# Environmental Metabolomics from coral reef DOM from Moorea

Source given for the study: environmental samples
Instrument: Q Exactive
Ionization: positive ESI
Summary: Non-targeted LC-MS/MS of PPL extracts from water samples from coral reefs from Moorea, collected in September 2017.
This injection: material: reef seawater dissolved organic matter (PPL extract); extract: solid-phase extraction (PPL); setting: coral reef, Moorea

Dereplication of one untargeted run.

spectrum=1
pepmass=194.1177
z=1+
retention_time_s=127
• 102.0551 ... 3
• 103.0545 ... 3
• 107.0493 ... 4 "C7H7O+ loss of C4H9NO"
• 131.0494 ... 5 "C9H7O+ loss of C2H9NO"
• 133.0886 ... 2
• 135.0442 ... 14 "C8H7O2+ loss of C3H9N"
• 147.1171 ... 4
• 148.1123 ... 77 "C10H14N+ loss of CH2O2"
• 149.0600 ... 2 "C9H9O2+ loss of C2H7N"
• 166.0861 ... 2
• 176.0716 ... 3
• 176.1072 ... 22
• 176.1421 ... 2
• 194.1178 ... 100 "C11H16NO2+ precursor"
C11H15NO2, [M+H]+: O=C(O)CNCCCc1ccccc1 or an isomer (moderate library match). The isomer CCNC(Cc1ccccc1)C(=O)O fits about as well.

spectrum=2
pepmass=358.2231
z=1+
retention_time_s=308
• 85.0286 ... 77 "C4H5O2+"
• 133.1014 ... 80 "C10H13+"
• 148.1123 ... 100 "C10H14N+"
• 151.1120 ... 39 "C10H15O+"
• 161.0963 ... 24 "C11H13O+"
• 179.1070 ... 23 "C11H15O2+"
• 215.1279 ... 54 "C11H19O4+"
• 277.1436 ... 16 "C16H21O4+ loss of C2H11NO2"
• 281.1385 ... 19 "C15H21O5+ loss of C3H11NO"
• 295.1175 ... 16
• 305.1385 ... 19
• 323.1123 ... 22
• 323.1494 ... 30
• 341.1230 ... 15
[M+H]+ of CAR 11:2;O2, C18H31NO6 (rule-based lipid annotation).

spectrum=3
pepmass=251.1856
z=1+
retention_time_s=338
• 83.0858 ... 5 "C6H11+"
• 89.0599 ... 100 "C4H9O2+"
• 101.0963 ... 12 "C6H13O+"
• 107.0705 ... 4 "C4H11O3+"
• 111.0443 ... 5
• 133.0862 ... 27 "C6H13O3+"
• 143.0704 ... 5
• 144.0740 ... 7
• 145.1226 ... 11 "C8H17O2+"
• 161.0814 ... 8
• 162.0845 ... 12
• 177.1127 ... 5 "C8H17O4+ loss of C4H10O"
• 195.1230 ... 8 "C8H19O5+ loss of C4H8"
• 251.1861 ... 10 "C12H27O5+ precursor"
[M+H]+ of C12H26O5. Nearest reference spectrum Tetraethyleneglycol monobutyl ether, CCCCOCCOCCOCCOCCO; the fit is partial, so an isomer is as likely.
